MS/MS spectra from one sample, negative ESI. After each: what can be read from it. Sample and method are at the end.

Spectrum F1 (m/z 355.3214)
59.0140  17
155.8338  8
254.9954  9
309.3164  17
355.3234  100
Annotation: The ion is C22H43O3-. Estimated probability 0.97. RT = 5.7 min CE 30.
Peaks:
- m/z 59.0140 C2H3O2-
- m/z 309.3164 C21H41O- (CH2O2 lost)
- m/z 355.3234 C22H43O3- precursor

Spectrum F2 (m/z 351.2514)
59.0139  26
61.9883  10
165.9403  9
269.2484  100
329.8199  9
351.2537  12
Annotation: The ion is C19H36NaO4-. Another ion of the same compound would help confirm this. Estimated probability 0.93. RT = 5.3 min CE 30.
Peaks:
- m/z 59.0139 C2H3O2-
- m/z 269.2484 C17H33O2- (C2H3NaO2 lost)
- m/z 351.2537 C19H36NaO4- precursor

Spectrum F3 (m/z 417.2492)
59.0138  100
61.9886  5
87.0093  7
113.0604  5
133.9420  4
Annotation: The ion is C21H37O8-. Estimated probability 0.95. RT = 5.2 min CE 30.
Peaks:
- m/z 59.0138 C2H3O2-
- m/z 87.0093 C3H3O3-
- m/z 113.0604 C6H9O2-

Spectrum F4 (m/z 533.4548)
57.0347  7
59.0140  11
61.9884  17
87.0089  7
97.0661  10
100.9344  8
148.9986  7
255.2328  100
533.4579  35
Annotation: The ion is C32H62NaO4-. Another ion of the same compound would help confirm this. Estimated probability 0.97. RT = 4.9 min CE 30.
Peaks:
- m/z 57.0347 C3H5O-
- m/z 59.0140 C2H3O2-
- m/z 87.0089 C3H3O3-
- m/z 97.0661 C6H9O-
- m/z 255.2328 C16H31O2-
- m/z 533.4579 C32H62NaO4- precursor

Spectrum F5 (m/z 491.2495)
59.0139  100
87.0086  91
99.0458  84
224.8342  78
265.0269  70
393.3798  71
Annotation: The ion is C23H39O11-. Another ion of the same compound would help confirm this. Estimated probability 0.97. RT = 5.6 min CE 30.
Peaks:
- m/z 59.0139 C2H3O2-
- m/z 87.0086 C3H3O3-
- m/z 99.0458 C5H7O2-

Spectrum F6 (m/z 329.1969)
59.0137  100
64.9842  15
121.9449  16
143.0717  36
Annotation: The ion is C17H29O6-. Estimated probability 0.93. RT = 5.1 min CE 30.
Peaks:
- m/z 59.0137 C2H3O2-
- m/z 143.0717 C7H11O3- (C10H18O3 lost)

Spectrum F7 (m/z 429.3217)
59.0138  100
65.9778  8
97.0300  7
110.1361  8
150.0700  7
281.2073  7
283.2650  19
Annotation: The ion is C24H45O6-. Estimated probability 0.92. RT = 5.0 min CE 30.
Peaks:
- m/z 59.0138 C2H3O2-
- m/z 97.0300 C5H5O2-
- m/z 283.2650 C18H35O2- (C6H10O4 lost)

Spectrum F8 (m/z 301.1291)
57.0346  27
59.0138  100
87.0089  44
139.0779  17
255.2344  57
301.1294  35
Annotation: The ion is C14H21O7-. Estimated probability 0.90. RT = 4.9 min CE 30.
Peaks:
- m/z 57.0346 C3H5O-
- m/z 59.0138 C2H3O2-
- m/z 87.0089 C3H3O3-
- m/z 301.1294 C14H21O7- precursor

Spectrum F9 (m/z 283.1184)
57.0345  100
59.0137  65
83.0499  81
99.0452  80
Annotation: The ion is C14H19O6-. Estimated probability 0.95. RT = 5.0 min CE 30.
Peaks:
- m/z 57.0345 C3H5O-
- m/z 59.0137 C2H3O2-
- m/z 83.0499 C5H7O-
- m/z 99.0452 C5H7O2- (C9H12O4 lost)

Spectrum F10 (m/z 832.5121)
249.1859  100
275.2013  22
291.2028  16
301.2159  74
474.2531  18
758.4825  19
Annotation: Likely formula C44H72NO8P ([M+CH3COO]-, ion C46H75NO10P-). Likely class: Glycerophospholipids. Estimated probability 0.95. RT = 5.7 min CE 30.
Peaks:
- m/z 249.1859 C16H25O2-
- m/z 275.2013 C18H27O2-
- m/z 474.2531 C27H39O5P-•

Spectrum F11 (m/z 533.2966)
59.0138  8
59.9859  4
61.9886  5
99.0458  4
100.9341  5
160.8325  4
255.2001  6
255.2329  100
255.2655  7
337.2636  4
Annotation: The ion is C26H45O11-. Estimated probability 0.93. RT = 4.9 min CE 30.
Peaks:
- m/z 59.0138 C2H3O2-
- m/z 99.0458 C5H7O2-
- m/z 255.2329 C16H31O2-

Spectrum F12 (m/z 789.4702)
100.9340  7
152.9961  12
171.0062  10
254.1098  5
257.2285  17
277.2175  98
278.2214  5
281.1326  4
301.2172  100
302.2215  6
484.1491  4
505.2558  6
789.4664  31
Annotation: PG 18:3_20:5, C44H71O10P, [M-H]-; phosphatidylglycerol (or its isomer BMP) by its class-specific fragments. RT = 5.9 min CE 30.
Peaks:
- m/z 152.9961 C3H6O5P-
- m/z 171.0062 C3H8O6P-
- m/z 257.2285 C19H29-
- m/z 277.2175 C18H29O2-
- m/z 301.2172 C20H29O2-
- m/z 789.4664 C44H70O10P- precursor

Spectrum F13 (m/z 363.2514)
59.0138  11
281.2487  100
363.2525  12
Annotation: The ion is C20H36NaO4-. Another ion of the same compound would help confirm this. Estimated probability 0.95. RT = 4.9 min CE 30.
Peaks:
- m/z 59.0138 C2H3O2-
- m/z 281.2487 C18H33O2- (C2H3NaO2 lost)
- m/z 363.2525 C20H36NaO4- precursor

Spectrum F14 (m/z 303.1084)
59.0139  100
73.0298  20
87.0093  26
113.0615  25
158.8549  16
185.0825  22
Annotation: The ion is C13H19O8-. Estimated probability 0.99. RT = 5.7 min CE 30.
Peaks:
- m/z 59.0139 C2H3O2-
- m/z 73.0298 C3H5O2-
- m/z 87.0093 C3H3O3-
- m/z 113.0615 C6H9O2- (C7H10O6 lost)
- m/z 185.0825 C9H13O4- (C4H6O4 lost)

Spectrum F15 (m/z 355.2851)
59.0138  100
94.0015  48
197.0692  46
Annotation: The ion is C21H39O4-. Estimated probability 0.97. RT = 5.8 min CE 30.
Peaks:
- m/z 59.0138 C2H3O2-

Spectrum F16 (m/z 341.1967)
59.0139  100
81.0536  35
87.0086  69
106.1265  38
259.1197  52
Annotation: The ion is C18H29O6-. Estimated probability 0.98. RT = 5.7 min CE 30.
Peaks:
- m/z 59.0139 C2H3O2-
- m/z 87.0086 C3H3O3-
- m/z 259.1197 C12H19O6- (C6H10 lost)

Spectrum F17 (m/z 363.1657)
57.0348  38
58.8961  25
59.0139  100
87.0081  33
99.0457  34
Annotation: The ion is C16H27O9-. Estimated probability 0.97. RT = 5.6 min CE 30.
Peaks:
- m/z 57.0348 C3H5O-
- m/z 59.0139 C2H3O2-
- m/z 87.0081 C3H3O3-
- m/z 99.0457 C5H7O2-

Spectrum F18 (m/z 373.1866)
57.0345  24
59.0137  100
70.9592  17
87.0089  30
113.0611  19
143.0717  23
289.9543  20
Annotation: The ion is C18H29O8-. Estimated probability 0.98. RT = 5.3 min CE 30.
Peaks:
- m/z 57.0345 C3H5O-
- m/z 59.0137 C2H3O2-
- m/z 87.0089 C3H3O3-
- m/z 113.0611 C6H9O2-
- m/z 143.0717 C7H11O3-

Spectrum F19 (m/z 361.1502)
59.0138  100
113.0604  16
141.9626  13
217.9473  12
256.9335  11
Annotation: The ion is C16H25O9-. Estimated probability 0.94. RT = 5.2 min CE 30.
Peaks:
- m/z 59.0138 C2H3O2-
- m/z 113.0604 C6H9O2-

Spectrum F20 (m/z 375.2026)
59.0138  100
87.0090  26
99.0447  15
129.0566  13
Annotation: The ion is C18H31O8-. Estimated probability 0.96. RT = 4.9 min CE 30.
Peaks:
- m/z 59.0138 C2H3O2-
- m/z 87.0090 C3H3O3-
- m/z 99.0447 C5H7O2-
- m/z 129.0566 C6H9O3-

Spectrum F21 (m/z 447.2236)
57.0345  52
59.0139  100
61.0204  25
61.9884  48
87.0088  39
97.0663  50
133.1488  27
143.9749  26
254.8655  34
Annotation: The ion is C21H35O10-. Estimated probability 0.95. RT = 4.9 min CE 30.
Peaks:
- m/z 57.0345 C3H5O-
- m/z 59.0139 C2H3O2-
- m/z 87.0088 C3H3O3-
- m/z 97.0663 C6H9O-

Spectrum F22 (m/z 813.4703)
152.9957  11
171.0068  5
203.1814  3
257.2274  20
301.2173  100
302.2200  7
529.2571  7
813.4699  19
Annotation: Level 3: PG 20:5_20:5 | C46H71O10P | [M-H]-. Chain lengths come from the fragments; sn-positions and double-bond positions are open. RT = 5.6 min CE 30.
Peaks:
- m/z 152.9957 C3H6O5P-
- m/z 171.0068 C3H8O6P-
- m/z 257.2274 C19H29-
- m/z 301.2173 C20H29O2-
- m/z 529.2571 C26H42O9P-
- m/z 813.4699 C46H70O10P- precursor

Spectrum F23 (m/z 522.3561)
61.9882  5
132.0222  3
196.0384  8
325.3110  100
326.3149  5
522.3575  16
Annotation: [M-H]- of LPE 21:0, C26H54NO7P (rule-based lipid annotation). RT = 5.8 min CE 30.
Peaks:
- m/z 196.0384 C5H11NO5P-
- m/z 325.3110 C21H41O2- (C5H12NO5P lost)
- m/z 522.3575 C26H53NO7P- precursor

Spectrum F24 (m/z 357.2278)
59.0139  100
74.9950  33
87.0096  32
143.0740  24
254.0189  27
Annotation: The ion is C19H33O6-. Estimated probability 0.90. RT = 5.1 min CE 30.
Peaks:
- m/z 59.0139 C2H3O2-
- m/z 87.0096 C3H3O3-

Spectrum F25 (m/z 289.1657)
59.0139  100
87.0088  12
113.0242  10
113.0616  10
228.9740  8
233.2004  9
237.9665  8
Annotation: The ion is C14H25O6-. Estimated probability 0.91. RT = 5.4 min CE 30.
Peaks:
- m/z 59.0139 C2H3O2-
- m/z 87.0088 C3H3O3-
- m/z 113.0242 C5H5O3- (C9H20O3 lost)
- m/z 113.0616 C6H9O2- (C8H16O4 lost)

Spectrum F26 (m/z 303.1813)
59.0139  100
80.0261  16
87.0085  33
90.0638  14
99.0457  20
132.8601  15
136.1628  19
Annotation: The ion is C15H27O6-. Estimated probability 0.98. RT = 6.0 min CE 30.
Peaks:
- m/z 59.0139 C2H3O2-
- m/z 80.0261 C5H4O-•
- m/z 87.0085 C3H3O3-
- m/z 99.0457 C5H7O2-

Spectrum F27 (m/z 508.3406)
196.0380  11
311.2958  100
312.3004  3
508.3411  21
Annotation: Fragments are those of a lysophosphatidylethanolamine. Mass fits LPE 20:0, C25H52NO7P, as [M-H]-. RT = 5.1 min CE 30.
Peaks:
- m/z 196.0380 C5H11NO5P-
- m/z 311.2958 C20H39O2- (C5H12NO5P lost)
- m/z 508.3411 C25H51NO7P- precursor

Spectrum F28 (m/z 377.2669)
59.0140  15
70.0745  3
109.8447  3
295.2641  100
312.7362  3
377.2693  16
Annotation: The ion is C21H38NaO4-. Another ion of the same compound would help confirm this. Estimated probability 0.95. RT = 5.8 min CE 30.
Peaks:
- m/z 59.0140 C2H3O2-
- m/z 295.2641 C19H35O2- (C2H3NaO2 lost)
- m/z 377.2693 C21H38NaO4- precursor

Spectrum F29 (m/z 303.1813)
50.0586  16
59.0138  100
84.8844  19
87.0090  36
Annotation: The ion is C15H27O6-. Estimated probability 0.93. RT = 5.6 min CE 30.
Peaks:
- m/z 59.0138 C2H3O2-
- m/z 87.0090 C3H3O3-

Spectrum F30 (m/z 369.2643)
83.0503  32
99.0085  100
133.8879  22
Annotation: The ion is C21H37O5-. Estimated probability 0.96. RT = 5.6 min CE 30.
Peaks:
- m/z 83.0503 C5H7O-
- m/z 99.0085 C4H3O3-

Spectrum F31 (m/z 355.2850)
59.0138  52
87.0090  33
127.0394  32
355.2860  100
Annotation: The ion is C21H39O4-. Estimated probability 0.99. RT = 5.3 min CE 30.
Peaks:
- m/z 59.0138 C2H3O2-
- m/z 87.0090 C3H3O3-
- m/z 127.0394 C6H7O3-
- m/z 355.2860 C21H39O4- precursor

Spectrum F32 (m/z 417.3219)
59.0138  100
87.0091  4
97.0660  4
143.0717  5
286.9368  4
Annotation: The ion is C23H45O6-. Estimated probability 0.93. RT = 5.2 min CE 30.
Peaks:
- m/z 59.0138 C2H3O2-
- m/z 97.0660 C6H9O-
- m/z 143.0717 C7H11O3-

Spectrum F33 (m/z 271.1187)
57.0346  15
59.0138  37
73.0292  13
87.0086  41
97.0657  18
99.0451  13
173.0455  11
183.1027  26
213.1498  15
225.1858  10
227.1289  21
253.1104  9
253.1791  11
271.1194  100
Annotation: The ion is C13H19O6-. Estimated probability 0.97. RT = 5.1 min CE 30.
Peaks:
- m/z 57.0346 C3H5O-
- m/z 59.0138 C2H3O2-
- m/z 73.0292 C3H5O2- (C10H14O4 lost)
- m/z 87.0086 C3H3O3- (C10H16O3 lost)
- m/z 97.0657 C6H9O- (C7H10O5 lost)
- m/z 99.0451 C5H7O2- (C8H12O4 lost)
- m/z 173.0455 C7H9O5- (C6H10O lost)
- m/z 183.1027 C10H15O3- (C3H4O3 lost)
- m/z 227.1289 C12H19O4- (CO2 lost)
- m/z 271.1194 C13H19O6- precursor

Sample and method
Source: Caenorhabditis elegans
Instrument: Thermo Orbitrap ID-X Tribrid
Method: negative mode lipidomics, C18
Genotype: osm-8(dr170) mutant
Time: day 1 adult
Material: whole worms (day 1 adults)
Medium: NGM plates with OP50, 51 mM NaCl
Run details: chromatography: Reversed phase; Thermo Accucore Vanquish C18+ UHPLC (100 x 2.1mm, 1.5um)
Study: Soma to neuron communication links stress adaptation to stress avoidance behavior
